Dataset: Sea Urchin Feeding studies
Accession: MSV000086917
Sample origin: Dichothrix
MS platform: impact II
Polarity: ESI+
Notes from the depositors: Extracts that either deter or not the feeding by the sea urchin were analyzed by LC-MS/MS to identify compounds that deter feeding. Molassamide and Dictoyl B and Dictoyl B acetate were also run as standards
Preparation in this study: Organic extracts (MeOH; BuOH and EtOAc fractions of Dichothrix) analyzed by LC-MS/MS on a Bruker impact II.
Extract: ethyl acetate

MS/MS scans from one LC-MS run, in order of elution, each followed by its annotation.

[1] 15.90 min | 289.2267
**w [up to 5%]** 131.085 [C10H11+], 269.227, 138.078
**m [5 to 20%]** 274.204 [C17H26N2O+•], 287.237, 105.070 [C8H9+]
**vs [over 50%]** 177.102 [C10H13N2O+], 289.228 [precursor]
Result: The ion is C18H29N2O+.

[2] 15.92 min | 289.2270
**w [up to 5%]** 137.070
**m [5 to 20%]** 274.205, 287.237, 105.070 [C8H9+], 149.108 [C9H13N2+]
**vs [over 50%]** 177.102 [C10H13N2O+], 289.228 [precursor]
Result: The ion is C18H29N2O+.

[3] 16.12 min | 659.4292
**m [5 to 20%]** 641.420, 119.085 [C9H11+], 157.101 [C12H13+], 147.080 [C10H11O+], 149.096 [C10H13O+], 135.080 [C9H11O+], 581.400, 145.101 [C11H13+], 133.101 [C10H13+], 161.096 [C11H13O+], 213.128, 171.117 [C13H15+]
**s [20 to 50%]** 659.431 [precursor]
**vs [over 50%]** 109.101 [C8H13+]
Result: [M+H]+, C42H58O6, CC(=O)OC1CC(C)(C)C(=C=CC(C)=CC=CC(C)=CC=CC=C(C)C=CC=C(C)C(=O)CC23OC2(C)CC(O)CC3(C)C)C(C)(O)C1, Fucoxanthin [level 2]

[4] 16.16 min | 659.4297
**m [5 to 20%]** 581.399, 119.086 [C9H11+], 147.081 [C10H11O+], 157.101 [C12H13+], 135.081 [C9H11O+], 149.096 [C10H13O+], 145.101 [C11H13+], 161.096 [C11H13O+], 213.128, 171.117 [C13H15+], 133.101 [C10H13+]
**s [20 to 50%]** 659.432 [precursor], 641.421
**vs [over 50%]** 109.101 [C8H13+]
Result: Level 2: Fucoxanthin | C42H58O6 | [M+H]+ | CC(=O)OC1CC(C)(C)C(=C=CC(C)=CC=CC(C)=CC=CC=C(C)C=CC=C(C)C(=O)CC23OC2(C)CC(O)CC3(C)C)C(C)(O)C1. Compound class: Lipids and lipid-like molecules / Prenol lipids.

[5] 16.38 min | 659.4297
**m [5 to 20%]** 119.086 [C9H11+], 157.102 [C12H13+], 149.096 [C10H13O+], 147.081 [C10H11O+], 641.421, 133.101 [C10H13+], 135.081 [C9H11O+], 145.102 [C11H13+], 171.117 [C13H15+], 161.096 [C11H13O+], 197.133 [C15H17+], 107.086 [C8H11+]
**vs [over 50%]** 109.101 [C8H13+], 659.432 [precursor]
Result: C42H58O6, seen as [M+H]+. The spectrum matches Fucoxanthin, CC(=O)OC1CC(C)(C)C(=C=CC(C)=CC=CC(C)=CC=CC=C(C)C=CC=C(C)C(=O)CC23OC2(C)CC(O)CC3(C)C)C(C)(O)C1 (MSI level 2).

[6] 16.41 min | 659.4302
**m [5 to 20%]** 119.086 [C9H11+], 157.101 [C12H13+], 641.421, 149.096 [C10H13O+], 135.081 [C9H11O+], 147.081 [C10H11O+], 171.117 [C13H15+], 581.401, 133.102 [C10H13+], 121.101 [C9H13+], 197.133 [C15H17+], 161.096 [C11H13O+]
**vs [over 50%]** 109.101 [C8H13+], 659.432 [precursor]
Result: Neutral formula C42H58O6 ([M+H]+); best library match Fucoxanthin, SMILES CC(=O)OC1CC(C)(C)C(=C=CC(C)=CC=CC(C)=CC=CC=C(C)C=CC=C(C)C(=O)CC23OC2(C)CC(O)CC3(C)C)C(C)(O)C1. (Lipids and lipid-like molecules > Prenol lipids)

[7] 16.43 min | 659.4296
**m [5 to 20%]** 119.085 [C9H11+], 157.102 [C12H13+], 149.096 [C10H13O+], 135.080 [C9H11O+], 641.419, 147.080 [C10H11O+], 171.117 [C13H15+], 161.096 [C11H13O+], 121.101 [C9H13+], 143.086 [C11H11+], 581.398, 137.096 [C9H13O+]
**s [20 to 50%]** 659.430 [precursor]
**vs [over 50%]** 109.101 [C8H13+]
Result: [M+H]+ of Fucoxanthin (C42H58O6); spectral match. C(C=CC=C(C)C=CC=C(C)C=C=C1C(C)(C)CC(OC(C)=O)CC1(C)O)=C(C)C=CC=C(C)C(=O)CC12OC1(C)CC(O)CC2(C)C

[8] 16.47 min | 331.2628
**w [up to 5%]** 193.121 [C12H17O2+]
**m [5 to 20%]** 133.100 [C10H13+], 81.069 [C6H9+], 313.252 [C22H33O+], 147.118, 217.195 [C16H25+], 159.116 [C12H15+], 173.133, 177.163 [C13H21+]
**s [20 to 50%]** 93.069 [C7H9+], 105.069 [C8H9+], 119.085 [C9H11+]
**vs [over 50%]** 331.263 [precursor]
Result: The ion is C22H35O2+.

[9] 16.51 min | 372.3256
**m [5 to 20%]** 121.101 [C9H13+], 71.085 [C5H11+]
**s [20 to 50%]** 93.070 [C7H9+], 119.085 [C9H11+], 79.054 [C6H7+], 95.085 [C7H11+], 133.101 [C10H13+], 81.070 [C6H9+], 107.085 [C8H11+], 145.101 [C11H13+]
**vs [over 50%]** 88.112 [C5H14N+], 372.326 [precursor], 105.070 [C8H9+], 91.054 [C7H7+]
Result: The ion is C25H42NO+. Likely class: Fatty Acyls.
Possible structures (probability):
amylamine-C20:5, CCC=CCC=CCC=CCC=CCC=CCCCC(=O)NCCCCC as [M+H]+, p=0.07
CCCCCNC(=O)CCCC=CCC=CCC=CC=CC(O)CCCCC as [M+H-H2O]+ (in silico), p=0.06
not listed, p=0.87

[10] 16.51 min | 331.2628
**w [up to 5%]** 187.112 [C13H15O+], 217.196, 175.148 [C13H19+]
**m [5 to 20%]** 95.085 [C7H11+], 133.101 [C10H13+], 119.086 [C9H11+], 81.070 [C6H9+], 145.101 [C11H13+], 313.254, 271.242 [C20H31+], 159.117 [C12H15+], 203.180
**s [20 to 50%]** 105.070 [C8H9+]
**vs [over 50%]** 331.264 [precursor]
Result: The ion is C22H35O2+.

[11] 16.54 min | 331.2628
**w [up to 5%]** 169.101 [C13H13+], 177.163
**m [5 to 20%]** 93.069 [C7H9+], 81.069 [C6H9+], 119.085 [C9H11+], 122.096, 133.101 [C10H13+], 107.085 [C8H11+], 145.100 [C11H13+], 159.116 [C12H15+]
**vs [over 50%]** 105.069 [C8H9+], 331.263 [precursor]
Result: The ion is C22H35O2+.
Possible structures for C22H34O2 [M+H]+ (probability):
C#CC1(O)CCC2C3CCC4CC(C)(O)CCC4(C)C3CCC21C, p=0.24
23,24-dinor-9,10-seco-5,7,10(19)-cholatriene-1,3-diol, C=C1C(=CC=C2CCCC3(C)C2CCC3C(C)C)CC(O)CC1O, p=0.06
C#CC1(O)CCC2(C)C(CCC3C2CCC2(C)C3CCC2(C)O)C1, p=0.05
C#CC(O)C1CCC2C3CCC4CC(O)CCC4(C)C3CCC12C, p=0.04
not listed, p=0.61

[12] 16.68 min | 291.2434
**m [5 to 20%]** 276.219 [C17H28N2O+•]
**vs [over 50%]** 177.102 [C10H13N2O+], 291.243 [precursor]
Result: The ion is C18H31N2O+.

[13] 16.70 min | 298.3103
**w [up to 5%]** 145.101, 157.101, 133.101
**m [5 to 20%]** 105.069, 88.075 [C4H10NO+], 121.100 [C9H13+], 242.248 [C15H32NO+]
**s [20 to 50%]** 228.232 [C14H30NO+]
**vs [over 50%]** 298.310 [precursor]
Result: Formula only (level 4): C19H39NO, [M+H]+.

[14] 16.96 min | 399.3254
**w [up to 5%]** 213.126 [C15H17O+], 158.072
**m [5 to 20%]** 175.112 [C12H15O+], 381.316 [C27H41O+], 145.101 [C11H13+], 95.085 [C7H11+]
**vs [over 50%]** 173.096 [C12H13O+], 191.107 [C12H15O2+], 399.326 [precursor]
Result: Ion C27H43O2+, likely [M+H]+ of C27H42O2; structure open. Likely class: Steroids and steroid derivatives.
Possible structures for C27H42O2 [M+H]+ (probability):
CC(C)CCCC(C)C1CCC2C3=C(CCC21C)C1(C)CCC(O)CC1=CC3=O, p=0.44
CC1=C(C=CC2=CCCC3(C)C2CCC3C(C)CCCC(C)C)CC(O)CC1=O, p=0.06
not listed, p=0.50

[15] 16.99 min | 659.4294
**m [5 to 20%]** 95.085 [C7H11+], 581.399 [C40H53O3+], 157.101 [C12H13+], 121.101 [C9H13+], 119.085 [C9H11+], 433.441, 149.096 [C10H13O+], 133.101 [C10H13+], 137.096 [C9H13O+], 81.069 [C6H9+], 135.080 [C9H11O+]
**vs [over 50%]** 109.101 [C8H13+], 659.430 [precursor], 487.472
Result: Fucoxanthin, CC(=O)OC1CC(C)(C)C(=C=CC(C)=CC=CC(C)=CC=CC=C(C)C=CC=C(C)C(=O)CC23OC2(C)CC(O)CC3(C)C)C(C)(O)C1 or a close isomer (C42H58O6, [M+H]+).
Possible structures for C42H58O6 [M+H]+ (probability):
Fucoxanthin, CC(=O)OC1CC(C)(C)C(=C=CC(C)=CC=CC(C)=CC=CC=C(C)C=CC=C(C)C(=O)CC23OC2(C)CC(O)CC3(C)C)C(C)(O)C1, p=0.50
not listed, p=0.50

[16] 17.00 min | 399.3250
**w [up to 5%]** 241.158 [C17H21O+], 227.143 [C16H19O+], 158.073, 109.102
**m [5 to 20%]** 175.112 [C12H15O+], 381.316 [C27H41O+], 145.101 [C11H13+], 95.085 [C7H11+], 213.128 [C15H17O+]
**vs [over 50%]** 173.096 [C12H13O+], 191.107 [C12H15O2+], 399.325 [precursor]
Result: Ion C27H43O2+, likely [M+H]+ of C27H42O2; structure open. Likely class: Steroids and steroid derivatives.
Possible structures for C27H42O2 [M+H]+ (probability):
CC(C)CCCC(C)C1CCC2C3=C(CCC21C)C1(C)CCC(O)CC1=CC3=O, p=0.44
CC1=C(C=CC2=CCCC3(C)C2CCC3C(C)CCCC(C)C)CC(O)CC1=O, p=0.06
not listed, p=0.50

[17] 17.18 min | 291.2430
**w [up to 5%]** 109.102 [C8H13+]
**m [5 to 20%]** 276.219 [C17H28N2O+•]
**vs [over 50%]** 177.102 [C10H13N2O+], 291.243 [precursor]
Result: The ion is C18H31N2O+.

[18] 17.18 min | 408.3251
**w [up to 5%]** 190.123 [C12H16NO+], 148.076, 245.225
**m [5 to 20%]** 93.069 [C7H9+], 133.102, 203.180 [C15H23+], 119.085 [C9H11+]
**s [20 to 50%]** 122.097 [C8H12N+], 408.326 [precursor]
**vs [over 50%]** 105.070 [C8H9+]
Result: Ion C28H42NO+, likely [M+H]+ of C28H41NO; structure open. Likely class: Fatty Acyls.

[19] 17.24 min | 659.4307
**m [5 to 20%]** 157.101 [C12H13+], 567.369, 487.472, 145.101 [C11H13+], 137.096 [C9H13O+], 133.101 [C10H13+], 641.420, 107.085 [C8H11+], 121.101 [C9H13+], 135.080 [C9H11O+]
**s [20 to 50%]** 149.096 [C10H13O+], 119.085 [C9H11+]
**vs [over 50%]** 109.101 [C8H13+], 659.430 [precursor]
Result: Putatively Fucoxanthin (C42H58O6, [M+H]+): CC(=O)OC1CC(C)(C)C(=C=CC(C)=CC=CC(C)=CC=CC=C(C)C=CC=C(C)C(=O)CC23OC2(C)CC(O)CC3(C)C)C(C)(O)C1

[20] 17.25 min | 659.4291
**m [5 to 20%]** 119.085 [C9H11+], 641.419, 567.369, 145.101 [C11H13+], 133.101 [C10H13+], 135.080 [C9H11O+], 171.117 [C13H15+], 121.101 [C9H13+], 137.096 [C9H13O+], 161.096 [C11H13O+]
**s [20 to 50%]** 149.096 [C10H13O+], 157.101 [C12H13+]
**vs [over 50%]** 109.101 [C8H13+], 659.430 [precursor]
Result: Level 2: Fucoxanthin | C42H58O6 | [M+H]+ | CC(=O)OC1CC(C)(C)C(=C=CC(C)=CC=CC(C)=CC=CC=C(C)C=CC=C(C)C(=O)CC23OC2(C)CC(O)CC3(C)C)C(C)(O)C1

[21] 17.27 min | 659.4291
**m [5 to 20%]** 119.085 [C9H11+], 157.101 [C12H13+], 641.420, 567.368, 133.101 [C10H13+], 135.080 [C9H11O+], 145.101 [C11H13+], 147.080 [C10H11O+], 121.101 [C9H13+], 137.096 [C9H13O+], 107.085 [C8H11+]
**s [20 to 50%]** 149.096 [C10H13O+]
**vs [over 50%]** 109.101 [C8H13+], 659.430 [precursor]
Result: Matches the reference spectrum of Fucoxanthin. Formula C42H58O6, ion [M+H]+, structure CC(=O)OC1CC(C)(C)C(=C=CC(C)=CC=CC(C)=CC=CC=C(C)C=CC=C(C)C(=O)CC23OC2(C)CC(O)CC3(C)C)C(C)(O)C1. Compound class: Prenol lipids.

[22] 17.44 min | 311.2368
**s [20 to 50%]** 121.101 [C9H13+], 159.117 [C12H15+], 81.069 [C6H9+], 91.054 [C7H7+], 109.101 [C8H13+], 133.101 [C10H13+], 145.101 [C11H13+], 83.085 [C6H11+], 97.065 [C6H9O+]
**vs [over 50%]** 95.085 [C7H11+], 93.070 [C7H9+], 105.069 [C8H9+], 119.085 [C9H11+], 107.085 [C8H11+]
Result: The ion is C22H31O+.
Possible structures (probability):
Desogestrel, C#CC1(O)CCC2C3CCC4=CCCCC4C3C(=C)CC21CC as [M+H]+, p=0.07
CC(C=CC=C(C)C1=CC2=C(C)CCCC2(C)CCC1)=CC=O as [M+H]+, p=0.07
CC(C=CC=C(C)C1=CC2=C(CCC1)CCCC2(C)C)=CC=O as [M+H]+, p=0.06
CC12Cc3cocc3CC1CCC1C2CCC2(C)C1CCC2(C)O as [M+H-H2O]+, p=0.04
not listed, p=0.76

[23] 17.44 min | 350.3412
**w [up to 5%]** 156.139 [C9H18NO+], 121.103
**m [5 to 20%]** 88.112 [C5H14N+], 105.070 [C8H9+], 95.086 [C7H11+], 81.070 [C6H9+], 71.085 [C5H11+], 184.170 [C11H22NO+]
**vs [over 50%]** 350.342 [precursor]
Result: Formula C23H43NO ([M+H]+), rings plus double bonds: 3. No structure assigned.

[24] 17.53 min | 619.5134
**m [5 to 20%]** 125.132 [C9H17+]
**s [20 to 50%]** 111.117 [C8H15+], 95.085 [C7H11+], 83.085 [C6H11+], 109.101 [C8H13+], 81.069 [C6H9+], 425.436 [C28H57O2+], 141.055 [C7H9O3+], 389.415, 85.028 [C4H5O2+], 123.117 [C9H15+]
**vs [over 50%]** 407.425 [C28H55O+], 443.446 [C28H59O3+], 97.101 [C7H13+]
Result: Ion C35H71O8+, likely [M+H]+ of C35H70O8; structure open.

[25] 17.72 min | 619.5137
**m [5 to 20%]** 123.117 [C9H15+], 85.028 [C4H5O2+]
**s [20 to 50%]** 617.240, 95.085 [C7H11+], 111.116 [C8H15+], 83.085 [C6H11+], 109.101 [C8H13+], 425.435 [C28H57O2+], 389.414, 141.054 [C7H9O3+], 81.069 [C6H9+]
**vs [over 50%]** 407.425 [C28H55O+], 443.445 [C28H59O3+], 97.101 [C7H13+]
Result: Ion C35H71O8+, likely [M+H]+ of C35H70O8; structure open.

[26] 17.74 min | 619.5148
**m [5 to 20%]** 85.028 [C4H5O2+], 125.133 [C9H17+]
**s [20 to 50%]** 617.239, 111.117 [C8H15+], 95.085 [C7H11+], 83.085 [C6H11+], 109.101 [C8H13+], 425.437, 141.054 [C7H9O3+], 389.414, 123.117 [C9H15+]
**vs [over 50%]** 407.425 [C28H55O+], 443.447, 97.101 [C7H13+]
Result: Ion C35H71O8+, likely [M+H]+ of C35H70O8; structure open.

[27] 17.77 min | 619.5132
**m [5 to 20%]** 125.132 [C9H17+]
**s [20 to 50%]** 95.085 [C7H11+], 83.085 [C6H11+], 111.117 [C8H15+], 109.101 [C8H13+], 425.436 [C28H57O2+], 141.054 [C7H9O3+], 81.069 [C6H9+], 389.415, 617.240, 123.117 [C9H15+]
**vs [over 50%]** 407.425 [C28H55O+], 443.446 [C28H59O3+], 97.101 [C7H13+]
Result: Ion C35H71O8+, likely [M+H]+ of C35H70O8; structure open.

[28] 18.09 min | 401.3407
**w [up to 5%]** 145.100 [C11H13+]
**m [5 to 20%]** 95.085 [C7H11+], 109.101 [C8H13+], 81.069 [C6H9+], 85.028 [C4H5O2+], 175.112 [C12H15O+], 157.101 [C12H13+], 133.101 [C10H13+]
**vs [over 50%]** 401.342 [precursor]
Result: The ion is C27H45O2+. Likely class: Steroids and steroid derivatives.

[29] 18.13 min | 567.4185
**s [20 to 50%]** 135.117 [C10H15+], 105.069 [C8H9+], 157.101 [C12H13+], 175.148 [C13H19+], 159.117 [C12H15+], 107.086 [C8H11+], 95.085 [C7H11+], 147.117 [C11H15+], 171.117 [C13H15+]
**vs [over 50%]** 119.085 [C9H11+], 145.101 [C11H13+], 567.418 [precursor], 133.101 [C10H13+], 121.101 [C9H13+]
Result: Ion C40H55O2+, likely [M+H]+ of C40H54O2; structure open. Likely class: Prenol lipids.

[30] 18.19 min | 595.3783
**m [5 to 20%]** 173.132 [C13H17+], 197.132 [C15H17+], 109.101 [C8H13+]
**s [20 to 50%]** 187.112 [C13H15O+], 145.101 [C11H13+], 119.085 [C9H11+], 595.377 [precursor], 159.117 [C12H15+], 203.107, 133.101 [C10H13+], 157.101 [C12H13+], 107.085 [C8H11+]
**vs [over 50%]** 165.091 [C10H13O2+], 147.117 [C11H15+]
Result: The ion is C40H51O4+. Likely class: Prenol lipids.

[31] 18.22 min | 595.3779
**s [20 to 50%]** 119.085 [C9H11+], 145.101 [C11H13+], 595.378 [precursor], 187.112 [C13H15O+], 133.101 [C10H13+], 157.102 [C12H13+], 203.107, 159.117 [C12H15+], 173.132 [C13H17+], 107.085 [C8H11+], 197.133, 231.139
**vs [over 50%]** 165.091 [C10H13O2+], 147.117 [C11H15+]
Result: The ion is C40H51O4+. Likely class: Prenol lipids.

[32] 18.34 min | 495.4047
**m [5 to 20%]** 445.368 [C29H49O3+], 95.086 [C7H11+], 127.075 [C7H11O2+], 109.101 [C8H13+], 83.085 [C6H11+], 119.085 [C9H11+], 105.070 [C8H9+]
**s [20 to 50%]** 139.075 [C8H11O2+]
**vs [over 50%]** 477.394 [C30H53O4+]
Result: Ion C30H55O5+, likely [M+H]+ of C30H54O5; structure open.

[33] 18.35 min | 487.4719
**m [5 to 20%]** 372.269
**s [20 to 50%]** 207.139, 415.430 [C30H55+], 123.116 [C9H15+], 374.284, 451.454, 151.076, 137.132 [C10H17+], 121.101 [C9H13+]
**vs [over 50%]** 433.441 [C30H57O+], 95.085 [C7H11+], 81.069 [C6H9+], 109.101 [C8H13+], 97.101 [C7H13+]
Result: Ion formula probably C30H63O4+.
